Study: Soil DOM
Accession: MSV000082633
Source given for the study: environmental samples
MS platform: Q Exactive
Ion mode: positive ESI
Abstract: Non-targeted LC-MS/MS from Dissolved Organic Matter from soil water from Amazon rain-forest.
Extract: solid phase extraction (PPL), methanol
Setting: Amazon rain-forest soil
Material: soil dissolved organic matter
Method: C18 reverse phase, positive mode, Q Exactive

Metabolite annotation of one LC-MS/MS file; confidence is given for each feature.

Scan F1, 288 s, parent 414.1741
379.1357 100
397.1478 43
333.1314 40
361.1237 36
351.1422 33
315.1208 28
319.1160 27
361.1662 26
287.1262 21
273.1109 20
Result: C19H28NO9+; most likely C19H24O9 as [M+NH4]+. No structure assigned. Confidence 0.94.
Fragment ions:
- 397.1478: C19H25O9+ (loss of NH3)
- 379.1357: C19H23O8+ (loss of H2O + NH3)
- 351.1422: C18H23O7+ (loss of CH5NO2)
- 333.1314: C18H21O6+ (loss of CH7NO3)
- 319.1160: C17H19O6+ (loss of C2H9NO3)
- 315.1208: C18H19O5+ (loss of CH9NO4)
- 287.1262: C17H19O4+ (loss of C2H9NO5)
- 273.1109: C16H17O4+ (loss of C3H11NO5)

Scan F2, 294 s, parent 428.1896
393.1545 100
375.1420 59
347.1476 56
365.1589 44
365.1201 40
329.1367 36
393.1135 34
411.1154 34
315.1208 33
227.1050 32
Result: C20H30NO9+; most likely C20H26O9 as [M+NH4]+. No structure assigned. Confidence 0.94.
Fragment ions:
- 393.1545: C20H25O8+ (loss of H2O + NH3)
- 375.1420: C20H23O7+ (loss of 2 H2O + NH3)
- 365.1589: C19H25O7+ (loss of CH5NO2)
- 365.1201: C18H21O8+ (loss of C2H9NO)
- 347.1476: C19H23O6+ (loss of CH7NO3)
- 329.1367: C19H21O5+ (loss of CH9NO4)
- 315.1208: C18H19O5+ (loss of C2H11NO4)
- 227.1050: C15H15O2+

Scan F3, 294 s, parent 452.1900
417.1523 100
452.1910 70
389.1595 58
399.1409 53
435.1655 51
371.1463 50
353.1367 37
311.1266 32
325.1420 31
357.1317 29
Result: C22H30NO9+; most likely C22H26O9 as [M+NH4]+. No structure assigned. Confidence 0.91.
Fragment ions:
- 452.1910: precursor
- 417.1523: C22H25O8+ (loss of H2O + NH3)
- 399.1409: C22H23O7+ (loss of 2 H2O + NH3)
- 389.1595: C21H25O7+ (loss of CH5NO2)
- 371.1463: C21H23O6+ (loss of CH7NO3)
- 357.1317: C20H21O6+ (loss of C2H9NO3)
- 353.1367: C21H21O5+ (loss of CH9NO4)
- 325.1420: C20H21O4+ (loss of C2H9NO5)
- 311.1266: C19H19O4+ (loss of C3H11NO5)

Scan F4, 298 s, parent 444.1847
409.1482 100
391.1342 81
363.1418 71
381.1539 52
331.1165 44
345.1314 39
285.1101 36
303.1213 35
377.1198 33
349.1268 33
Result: C20H30NO10+; most likely C20H26O10 as [M+NH4]+. No structure assigned. Confidence 0.95.
Fragment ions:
- 409.1482: C20H25O9+ (loss of H2O + NH3)
- 381.1539: C19H25O8+ (loss of CH5NO2)
- 363.1418: C19H23O7+ (loss of CH7NO3)
- 349.1268: C18H21O7+ (loss of C2H9NO3)
- 345.1314: C19H21O6+ (loss of CH9NO4)
- 331.1165: C18H19O6+ (loss of C2H11NO4)
- 303.1213: C17H19O5+ (loss of C3H11NO5)
- 285.1101: C17H17O4+ (loss of C3H13NO6)

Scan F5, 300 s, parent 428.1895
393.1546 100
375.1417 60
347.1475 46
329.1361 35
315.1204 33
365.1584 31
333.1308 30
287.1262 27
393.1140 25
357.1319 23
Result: C20H30NO9+; most likely C20H26O9 as [M+NH4]+. No structure assigned. Confidence 0.95.
Fragment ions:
- 393.1546: C20H25O8+ (loss of H2O + NH3)
- 375.1417: C20H23O7+ (loss of 2 H2O + NH3)
- 365.1584: C19H25O7+ (loss of CH5NO2)
- 357.1319: C20H21O6+ (loss of H9NO3)
- 347.1475: C19H23O6+ (loss of CH7NO3)
- 333.1308: C18H21O6+ (loss of C2H9NO3)
- 329.1361: C19H21O5+ (loss of CH9NO4)
- 315.1204: C18H19O5+ (loss of C2H11NO4)
- 287.1262: C17H19O4+ (loss of C3H11NO5)

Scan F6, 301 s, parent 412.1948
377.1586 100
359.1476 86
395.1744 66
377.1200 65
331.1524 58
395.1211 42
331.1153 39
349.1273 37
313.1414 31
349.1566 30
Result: C20H30NO8+; most likely C20H26O8 as [M+NH4]+. No structure assigned. Confidence 0.94.
Fragment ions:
- 377.1586: C20H25O7+ (loss of H2O + NH3)
- 359.1476: C20H23O6+ (loss of 2 H2O + NH3)
- 349.1273: C18H21O7+ (loss of C2H9NO)
- 331.1524: C19H23O5+ (loss of CH7NO3)
- 331.1153: C18H19O6+ (loss of C2H11NO2)
- 313.1414: C19H21O4+ (loss of CH9NO4)

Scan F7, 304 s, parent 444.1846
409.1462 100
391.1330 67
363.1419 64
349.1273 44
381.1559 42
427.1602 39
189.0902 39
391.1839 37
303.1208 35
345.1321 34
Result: Composition C20H30NO10+; not identified further. Confidence 1.00.
Fragment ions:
- 409.1462: C20H25O9+ (loss of H2O + NH3)
- 391.1839: C17H29NO9+•
- 363.1419: C19H23O7+ (loss of CH7NO3)
- 349.1273: C18H21O7+ (loss of C2H9NO3)
- 345.1321: C19H21O6+ (loss of CH9NO4)
- 303.1208: C17H19O5+ (loss of C3H11NO5)
- 189.0902: C12H13O2+

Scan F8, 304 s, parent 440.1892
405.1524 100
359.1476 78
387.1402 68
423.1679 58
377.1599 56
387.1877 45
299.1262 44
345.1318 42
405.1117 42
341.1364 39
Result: Composition C21H30NO9+; not identified further. Confidence 0.99.
Fragment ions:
- 405.1524: C21H25O8+ (loss of H2O + NH3)
- 387.1877: C18H29NO8+•
- 359.1476: C20H23O6+ (loss of CH7NO3)
- 345.1318: C19H21O6+ (loss of C2H9NO3)
- 341.1364: C20H21O5+ (loss of CH9NO4)
- 299.1262: C18H19O4+ (loss of C3H11NO5)

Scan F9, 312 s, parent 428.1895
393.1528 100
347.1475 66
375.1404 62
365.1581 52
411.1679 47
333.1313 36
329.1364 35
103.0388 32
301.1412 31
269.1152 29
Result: C20H30NO9+; most likely C20H26O9 as [M+NH4]+. No structure assigned. Confidence 0.96.
Fragment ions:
- 393.1528: C20H25O8+ (loss of H2O + NH3)
- 365.1581: C19H25O7+ (loss of CH5NO2)
- 347.1475: C19H23O6+ (loss of CH7NO3)
- 333.1313: C18H21O6+ (loss of C2H9NO3)
- 329.1364: C19H21O5+ (loss of CH9NO4)
- 301.1412: C18H21O4+ (loss of C2H9NO5)
- 269.1152: C17H17O3+ (loss of C3H13NO6)
- 103.0388: C4H7O3+

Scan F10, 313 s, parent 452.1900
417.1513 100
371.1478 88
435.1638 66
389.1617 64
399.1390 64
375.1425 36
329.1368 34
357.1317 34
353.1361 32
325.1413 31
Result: C22H30NO9+; most likely C22H26O9 as [M+NH4]+. No structure assigned. Confidence 0.91.
Fragment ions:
- 435.1638: C22H27O9+ (loss of NH3)
- 417.1513: C22H25O8+ (loss of H2O + NH3)
- 375.1425: C20H23O7+ (loss of C2H7NO2)
- 371.1478: C21H23O6+ (loss of CH7NO3)
- 357.1317: C20H21O6+ (loss of C2H9NO3)
- 353.1361: C21H21O5+ (loss of CH9NO4)
- 329.1368: C19H21O5+ (loss of C3H9NO4)
- 325.1413: C20H21O4+ (loss of C2H9NO5)

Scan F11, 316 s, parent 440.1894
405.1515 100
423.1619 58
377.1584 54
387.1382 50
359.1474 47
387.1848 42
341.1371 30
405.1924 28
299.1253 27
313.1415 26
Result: C21H30NO9+; most likely C21H26O9 as [M+NH4]+. No structure assigned. Confidence 0.94.
Fragment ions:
- 423.1619: C21H27O9+ (loss of NH3)
- 405.1515: C21H25O8+ (loss of H2O + NH3)
- 377.1584: C20H25O7+ (loss of CH5NO2)
- 359.1474: C20H23O6+ (loss of CH7NO3)
- 341.1371: C20H21O5+ (loss of CH9NO4)
- 313.1415: C19H21O4+ (loss of C2H9NO5)
- 299.1253: C18H19O4+ (loss of C3H11NO5)

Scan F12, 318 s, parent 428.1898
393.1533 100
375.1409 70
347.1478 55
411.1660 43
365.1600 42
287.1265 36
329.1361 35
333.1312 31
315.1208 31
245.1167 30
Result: C20H30NO9+; most likely C20H26O9 as [M+NH4]+. No structure assigned. Confidence 0.96.
Fragment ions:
- 393.1533: C20H25O8+ (loss of H2O + NH3)
- 375.1409: C20H23O7+ (loss of 2 H2O + NH3)
- 347.1478: C19H23O6+ (loss of CH7NO3)
- 333.1312: C18H21O6+ (loss of C2H9NO3)
- 329.1361: C19H21O5+ (loss of CH9NO4)
- 315.1208: C18H19O5+ (loss of C2H11NO4)
- 287.1265: C17H19O4+ (loss of C3H11NO5)
- 245.1167: C15H17O3+ (loss of C5H13NO6)

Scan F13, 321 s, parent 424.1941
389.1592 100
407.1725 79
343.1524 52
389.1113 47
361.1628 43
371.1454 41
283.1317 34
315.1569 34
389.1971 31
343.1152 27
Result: C21H30NO8+; most likely C21H26O8 as [M+NH4]+. No structure assigned. Confidence 0.93.
Fragment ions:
- 389.1592: C21H25O7+ (loss of H2O + NH3)
- 361.1628: C20H25O6+ (loss of CH5NO2)
- 343.1524: C20H23O5+ (loss of CH7NO3)
- 343.1152: C19H19O6+ (loss of C2H11NO2)
- 315.1569: C19H23O4+ (loss of C2H7NO4)
- 283.1317: C18H19O3+ (loss of C3H11NO5)

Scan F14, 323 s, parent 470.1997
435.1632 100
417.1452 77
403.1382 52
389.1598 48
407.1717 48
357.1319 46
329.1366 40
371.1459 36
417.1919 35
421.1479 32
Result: Composition C22H32NO10+; not identified further. Confidence 0.96.
Fragment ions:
- 435.1632: C22H27O9+ (loss of H2O + NH3)
- 421.1479: C21H25O9+ (loss of CH7NO)
- 403.1382: C21H23O8+ (loss of CH9NO2)
- 371.1459: C21H23O6+ (loss of CH9NO4)
- 357.1319: C20H21O6+ (loss of C2H11NO4)
- 329.1366: C19H21O5+ (loss of C3H11NO5)

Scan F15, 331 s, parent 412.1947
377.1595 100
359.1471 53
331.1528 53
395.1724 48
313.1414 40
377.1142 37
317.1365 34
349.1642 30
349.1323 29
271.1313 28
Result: C20H30NO8+; most likely C20H26O8 as [M+NH4]+. No structure assigned. Confidence 0.95.
Fragment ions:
- 377.1595: C20H25O7+ (loss of H2O + NH3)
- 359.1471: C20H23O6+ (loss of 2 H2O + NH3)
- 349.1642: C19H25O6+ (loss of CH5NO2)
- 331.1528: C19H23O5+ (loss of CH7NO3)
- 317.1365: C18H21O5+ (loss of C2H9NO3)
- 313.1414: C19H21O4+ (loss of CH9NO4)
- 271.1313: C17H19O3+ (loss of C3H11NO5)

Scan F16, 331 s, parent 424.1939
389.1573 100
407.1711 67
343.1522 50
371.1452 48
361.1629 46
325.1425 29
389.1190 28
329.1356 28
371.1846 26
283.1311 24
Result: C21H30NO8+; most likely C21H26O8 as [M+NH4]+. No structure assigned. Confidence 0.94.
Fragment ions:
- 389.1573: C21H25O7+ (loss of H2O + NH3)
- 361.1629: C20H25O6+ (loss of CH5NO2)
- 343.1522: C20H23O5+ (loss of CH7NO3)
- 325.1425: C20H21O4+ (loss of CH9NO4)
- 283.1311: C18H19O3+ (loss of C3H11NO5)

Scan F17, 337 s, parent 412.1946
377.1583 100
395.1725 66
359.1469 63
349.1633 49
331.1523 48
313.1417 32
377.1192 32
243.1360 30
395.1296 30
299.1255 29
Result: C20H30NO8+; most likely C20H26O8 as [M+NH4]+. No structure assigned. Confidence 0.95.
Fragment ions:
- 377.1583: C20H25O7+ (loss of H2O + NH3)
- 359.1469: C20H23O6+ (loss of 2 H2O + NH3)
- 349.1633: C19H25O6+ (loss of CH5NO2)
- 331.1523: C19H23O5+ (loss of CH7NO3)
- 313.1417: C19H21O4+ (loss of CH9NO4)
- 299.1255: C18H19O4+ (loss of C2H11NO4)
- 243.1360: C16H19O2+ (loss of C4H11NO6)

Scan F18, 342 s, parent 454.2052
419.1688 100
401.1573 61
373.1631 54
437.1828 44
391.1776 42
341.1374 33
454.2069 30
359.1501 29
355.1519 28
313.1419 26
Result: C22H32NO9+; most likely C22H28O9 as [M+NH4]+. No structure assigned. Likely class: Prenol lipids. Confidence 0.93.
Fragment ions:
- 454.2069: precursor
- 419.1688: C22H27O8+ (loss of H2O + NH3)
- 401.1573: C22H25O7+ (loss of 2 H2O + NH3)
- 373.1631: C21H25O6+ (loss of CH7NO3)
- 355.1519: C21H23O5+ (loss of CH9NO4)
- 341.1374: C20H21O5+ (loss of C2H11NO4)
- 313.1419: C19H21O4+ (loss of C3H11NO5)

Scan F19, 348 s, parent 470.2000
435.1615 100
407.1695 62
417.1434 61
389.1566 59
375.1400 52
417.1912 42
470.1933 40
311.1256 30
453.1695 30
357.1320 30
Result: C22H32NO10+; most likely C22H28O10 as [M+NH4]+. No structure assigned. Confidence 0.93.
Fragment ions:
- 435.1615: C22H27O9+ (loss of H2O + NH3)
- 407.1695: C21H27O8+ (loss of CH5NO2)
- 389.1566: C21H25O7+ (loss of CH7NO3)
- 357.1320: C20H21O6+ (loss of C2H11NO4)
- 311.1256: C19H19O4+ (loss of C3H13NO6)

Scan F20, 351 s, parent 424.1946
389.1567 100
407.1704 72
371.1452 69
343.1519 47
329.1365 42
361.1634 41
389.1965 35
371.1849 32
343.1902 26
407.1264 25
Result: C21H30NO8+; most likely C21H26O8 as [M+NH4]+. No structure assigned. Confidence 0.94.
Fragment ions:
- 389.1567: C21H25O7+ (loss of H2O + NH3)
- 361.1634: C20H25O6+ (loss of CH5NO2)
- 343.1519: C20H23O5+ (loss of CH7NO3)
- 329.1365: C19H21O5+ (loss of C2H9NO3)

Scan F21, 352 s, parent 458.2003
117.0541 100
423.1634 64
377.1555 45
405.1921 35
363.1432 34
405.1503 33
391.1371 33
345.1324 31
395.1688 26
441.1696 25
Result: C21H32NO10+; most likely C21H28O10 as [M+NH4]+. No structure assigned. Confidence 0.91.
Fragment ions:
- 423.1634: C21H27O9+ (loss of H2O + NH3)
- 395.1688: C20H27O8+ (loss of CH5NO2)
- 391.1371: C20H23O8+ (loss of CH9NO2)
- 363.1432: C19H23O7+ (loss of C2H9NO3)
- 345.1324: C19H21O6+ (loss of C2H11NO4)
- 117.0541: C5H9O3+

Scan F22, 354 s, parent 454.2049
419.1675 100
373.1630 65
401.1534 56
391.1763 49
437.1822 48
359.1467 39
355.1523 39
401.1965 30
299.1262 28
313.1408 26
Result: C22H32NO9+; most likely C22H28O9 as [M+NH4]+. No structure assigned. Confidence 0.93.
Fragment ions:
- 419.1675: C22H27O8+ (loss of H2O + NH3)
- 373.1630: C21H25O6+ (loss of CH7NO3)
- 359.1467: C20H23O6+ (loss of C2H9NO3)
- 355.1523: C21H23O5+ (loss of CH9NO4)

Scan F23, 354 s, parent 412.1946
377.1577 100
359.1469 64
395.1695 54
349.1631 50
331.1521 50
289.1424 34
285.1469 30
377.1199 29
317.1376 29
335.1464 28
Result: C20H30NO8+; most likely C20H26O8 as [M+NH4]+. No structure assigned. Confidence 0.96.
Fragment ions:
- 395.1695: C20H27O8+ (loss of NH3)
- 377.1577: C20H25O7+ (loss of H2O + NH3)
- 359.1469: C20H23O6+ (loss of 2 H2O + NH3)
- 349.1631: C19H25O6+ (loss of CH5NO2)
- 335.1464: C18H23O6+ (loss of C2H7NO2)
- 331.1521: C19H23O5+ (loss of CH7NO3)
- 317.1376: C18H21O5+ (loss of C2H9NO3)
- 289.1424: C17H21O4+ (loss of C3H9NO4)
- 285.1469: C18H21O3+ (loss of C2H9NO5)

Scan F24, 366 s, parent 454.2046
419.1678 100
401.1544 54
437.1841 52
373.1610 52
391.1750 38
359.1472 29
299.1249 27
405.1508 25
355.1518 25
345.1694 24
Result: C22H32NO9+; most likely C22H28O9 as [M+NH4]+. No structure assigned. Confidence 0.92.
Fragment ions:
- 419.1678: C22H27O8+ (loss of H2O + NH3)
- 391.1750: C21H27O7+ (loss of CH5NO2)
- 359.1472: C20H23O6+ (loss of C2H9NO3)
- 355.1518: C21H23O5+ (loss of CH9NO4)
- 345.1694: C20H25O5+ (loss of C2H7NO4)

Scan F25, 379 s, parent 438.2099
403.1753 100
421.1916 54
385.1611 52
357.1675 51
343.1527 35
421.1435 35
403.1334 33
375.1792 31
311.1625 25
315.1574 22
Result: C22H32NO8+; most likely C22H28O8 as [M+NH4]+. No structure assigned. Confidence 0.92.
Fragment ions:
- 403.1753: C22H27O7+ (loss of H2O + NH3)
- 375.1792: C21H27O6+ (loss of CH5NO2)
- 357.1675: C21H25O5+ (loss of CH7NO3)
- 343.1527: C20H23O5+ (loss of C2H9NO3)
- 315.1574: C19H23O4+ (loss of C3H9NO4)
- 311.1625: C20H23O3+ (loss of C2H9NO5)

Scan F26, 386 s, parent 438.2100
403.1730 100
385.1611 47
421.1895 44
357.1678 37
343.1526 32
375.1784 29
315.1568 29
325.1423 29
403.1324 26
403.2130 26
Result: C22H32NO8+; most likely C22H28O8 as [M+NH4]+. No structure assigned. Confidence 0.92.
Fragment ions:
- 403.1730: C22H27O7+ (loss of H2O + NH3)
- 375.1784: C21H27O6+ (loss of CH5NO2)
- 357.1678: C21H25O5+ (loss of CH7NO3)
- 343.1526: C20H23O5+ (loss of C2H9NO3)
- 325.1423: C20H21O4+ (loss of C2H11NO4)
- 315.1568: C19H23O4+ (loss of C3H9NO4)

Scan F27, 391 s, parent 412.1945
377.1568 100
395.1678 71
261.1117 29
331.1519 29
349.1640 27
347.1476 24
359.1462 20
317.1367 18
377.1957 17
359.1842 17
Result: C20H30NO8+; most likely C20H26O8 as [M+NH4]+. No structure assigned. Confidence 0.94.
Fragment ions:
- 395.1678: C20H27O8+ (loss of NH3)
- 377.1568: C20H25O7+ (loss of H2O + NH3)
- 359.1462: C20H23O6+ (loss of 2 H2O + NH3)
- 349.1640: C19H25O6+ (loss of CH5NO2)
- 347.1476: C19H23O6+ (loss of CH7NO2)
- 331.1519: C19H23O5+ (loss of CH7NO3)
- 317.1367: C18H21O5+ (loss of C2H9NO3)
- 261.1117: C15H17O4+ (loss of C5H13NO4)

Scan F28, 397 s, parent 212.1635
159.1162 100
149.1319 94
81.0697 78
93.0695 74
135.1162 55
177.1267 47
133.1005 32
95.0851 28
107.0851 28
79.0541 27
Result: Composition C12H22NO2+; not identified further. Confidence 1.00.
Fragment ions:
- 177.1267: C12H17O+ (loss of H2O + NH3)
- 159.1162: C12H15+ (loss of 2 H2O + NH3)
- 149.1319: C11H17+ (loss of CH5NO2)
- 135.1162: C10H15+ (loss of C2H7NO2)
- 133.1005: C10H13+ (loss of C2H9NO2)
- 107.0851: C8H11+ (loss of C4H11NO2)
- 95.0851: C7H11+ (loss of C5H11NO2)
- 93.0695: C7H9+ (loss of C5H13NO2)
- 81.0697: C6H9+ (loss of C6H13NO2)
- 79.0541: C6H7+ (loss of C6H15NO2)

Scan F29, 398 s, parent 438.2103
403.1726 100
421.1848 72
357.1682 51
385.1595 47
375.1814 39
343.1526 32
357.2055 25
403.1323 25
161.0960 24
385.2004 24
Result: C22H32NO8+; most likely C22H28O8 as [M+NH4]+. No structure assigned. Confidence 0.95.
Fragment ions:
- 421.1848: C22H29O8+ (loss of NH3)
- 403.1726: C22H27O7+ (loss of H2O + NH3)
- 357.1682: C21H25O5+ (loss of CH7NO3)
- 343.1526: C20H23O5+ (loss of C2H9NO3)
- 161.0960: C11H13O+

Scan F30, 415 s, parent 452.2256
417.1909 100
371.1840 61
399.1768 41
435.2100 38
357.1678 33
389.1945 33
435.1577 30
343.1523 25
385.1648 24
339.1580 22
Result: C23H34NO8+; most likely C23H30O8 as [M+NH4]+. No structure assigned. Confidence 0.95.
Fragment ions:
- 417.1909: C23H29O7+ (loss of H2O + NH3)
- 389.1945: C22H29O6+ (loss of CH5NO2)
- 385.1648: C22H25O6+ (loss of CH9NO2)
- 371.1840: C22H27O5+ (loss of CH7NO3)
- 357.1678: C21H25O5+ (loss of C2H9NO3)
- 343.1523: C20H23O5+ (loss of C3H11NO3)
- 339.1580: C21H23O4+ (loss of C2H11NO4)

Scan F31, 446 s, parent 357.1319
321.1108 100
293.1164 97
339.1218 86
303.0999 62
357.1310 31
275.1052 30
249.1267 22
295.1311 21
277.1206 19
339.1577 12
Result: Composition C20H21O6+; not identified further. Confidence 1.00.
Fragment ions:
- 357.1310: precursor
- 339.1218: C20H19O5+ (loss of H2O)
- 321.1108: C20H17O4+ (loss of 2 H2O)
- 303.0999: C20H15O3+ (loss of 3 H2O)
- 295.1311: C19H19O3+ (loss of CH2O3)
- 293.1164: C19H17O3+ (loss of CH2O2 + H2O)
- 277.1206: C19H17O2+ (loss of CH4O4)
- 275.1052: C19H15O2+ (loss of CH6O4)
- 249.1267: C18H17O+ (loss of C2H4O5)

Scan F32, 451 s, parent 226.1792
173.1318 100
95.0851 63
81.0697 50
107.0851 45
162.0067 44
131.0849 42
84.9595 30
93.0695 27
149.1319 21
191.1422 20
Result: Composition C13H24NO2+; not identified further. Confidence 1.00.
Fragment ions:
- 191.1422: C13H19O+ (loss of H2O + NH3)
- 173.1318: C13H17+ (loss of 2 H2O + NH3)
- 149.1319: C11H17+ (loss of C2H7NO2)
- 131.0849: C10H11+ (loss of C3H13NO2)
- 107.0851: C8H11+ (loss of C5H13NO2)
- 95.0851: C7H11+ (loss of C6H13NO2)
- 93.0695: C7H9+ (loss of C6H15NO2)
- 81.0697: C6H9+ (loss of C7H15NO2)

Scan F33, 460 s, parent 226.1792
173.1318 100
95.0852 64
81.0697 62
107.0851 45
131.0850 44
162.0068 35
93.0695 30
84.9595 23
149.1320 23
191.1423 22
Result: Composition C13H24NO2+; not identified further. Confidence 0.94.
Fragment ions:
- 191.1423: C13H19O+ (loss of H2O + NH3)
- 173.1318: C13H17+ (loss of 2 H2O + NH3)
- 149.1320: C11H17+ (loss of C2H7NO2)
- 131.0850: C10H11+ (loss of C3H13NO2)
- 107.0851: C8H11+ (loss of C5H13NO2)
- 95.0852: C7H11+ (loss of C6H13NO2)
- 93.0695: C7H9+ (loss of C6H15NO2)
- 81.0697: C6H9+ (loss of C7H15NO2)

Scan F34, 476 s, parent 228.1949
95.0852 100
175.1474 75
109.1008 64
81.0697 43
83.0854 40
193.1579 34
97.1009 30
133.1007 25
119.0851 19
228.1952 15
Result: Composition C13H26NO2+; not identified further. Confidence 1.00.
Fragment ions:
- 228.1952: precursor
- 193.1579: C13H21O+ (loss of H2O + NH3)
- 175.1474: C13H19+ (loss of 2 H2O + NH3)
- 133.1007: C10H13+ (loss of C3H13NO2)
- 119.0851: C9H11+ (loss of C4H15NO2)
- 109.1008: C8H13+ (loss of C5H13NO2)
- 97.1009: C7H13+ (loss of C6H13NO2)
- 95.0852: C7H11+ (loss of C6H15NO2)
- 83.0854: C6H11+ (loss of C7H15NO2)
- 81.0697: C6H9+ (loss of C7H17NO2)

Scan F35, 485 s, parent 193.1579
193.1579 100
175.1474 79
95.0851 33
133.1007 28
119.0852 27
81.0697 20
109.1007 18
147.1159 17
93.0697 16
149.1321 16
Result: Composition C13H21O+; not identified further. Possibly formed in the source. Confidence 1.00.
Fragment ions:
- 193.1579: precursor
- 175.1474: C13H19+ (loss of H2O)
- 149.1321: C11H17+ (loss of C2H4O)
- 147.1159: C11H15+ (loss of C2H6O)
- 133.1007: C10H13+ (loss of C3H8O)
- 119.0852: C9H11+ (loss of C4H10O)
- 109.1007: C8H13+ (loss of C5H8O)
- 95.0851: C7H11+ (loss of C6H10O)
- 93.0697: C7H9+ (loss of C6H12O)
- 81.0697: C6H9+ (loss of C7H12O)

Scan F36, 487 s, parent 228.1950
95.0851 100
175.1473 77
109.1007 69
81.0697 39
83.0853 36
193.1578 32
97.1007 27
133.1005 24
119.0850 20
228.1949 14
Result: Composition C13H26NO2+; not identified further. Likely class: Fatty Acyls. Confidence 1.00.
Fragment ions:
- 228.1949: precursor
- 193.1578: C13H21O+ (loss of H2O + NH3)
- 175.1473: C13H19+ (loss of 2 H2O + NH3)
- 133.1005: C10H13+ (loss of C3H13NO2)
- 119.0850: C9H11+ (loss of C4H15NO2)
- 109.1007: C8H13+ (loss of C5H13NO2)
- 97.1007: C7H13+ (loss of C6H13NO2)
- 95.0851: C7H11+ (loss of C6H15NO2)
- 83.0853: C6H11+ (loss of C7H15NO2)
- 81.0697: C6H9+ (loss of C7H17NO2)

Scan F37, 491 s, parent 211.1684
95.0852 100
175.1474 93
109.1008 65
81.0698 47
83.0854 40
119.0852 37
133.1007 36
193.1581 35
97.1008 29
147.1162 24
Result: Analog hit: 3-hydroxylauric acid | CCCCCCCCCC(O)CC(=O)O | [M+H-H2O]+ | delta +12.0000 | +C. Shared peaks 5, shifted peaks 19. Ion formula C13H23O2+. Treat the relationship as a lead only.
Fragment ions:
- 193.1581: C13H21O+ (loss of H2O)
- 175.1474: C13H19+ (loss of 2 H2O)
- 147.1162: C11H15+ (loss of C2H8O2)
- 133.1007: C10H13+ (loss of C3H10O2)
- 109.1008: C8H13+ (loss of C5H10O2)
- 97.1008: C7H13+ (loss of C6H10O2)
- 95.0852: C7H11+ (loss of C6H12O2)
- 83.0854: C6H11+ (loss of C7H12O2)
- 81.0698: C6H9+ (loss of C7H14O2)

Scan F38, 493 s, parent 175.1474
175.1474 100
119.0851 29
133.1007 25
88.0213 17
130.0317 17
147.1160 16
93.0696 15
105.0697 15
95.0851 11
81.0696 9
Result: Composition C13H19+; not identified further. Confidence 1.00.
Chance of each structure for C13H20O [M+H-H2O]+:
- 2,5,5-trimethyl-1,3,6,7-tetrahydronaphthalen-2-ol, CC1(O)CC=C2C(=CCCC2(C)C)C1 (0.12)
- CC1=CC2=CC(O)CC(C)(C)C2CC1 (in silico) (0.03)
- none of these (0.85)
Fragment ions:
- 175.1474: precursor
- 147.1160: C11H15+ (loss of C2H4)
- 133.1007: C10H13+ (loss of C3H6)
- 119.0851: C9H11+ (loss of C4H8)
- 105.0697: C8H9+ (loss of C5H10)
- 95.0851: C7H11+ (loss of C6H8)
- 93.0696: C7H9+ (loss of C6H10)
- 81.0696: C6H9+ (loss of C7H10)
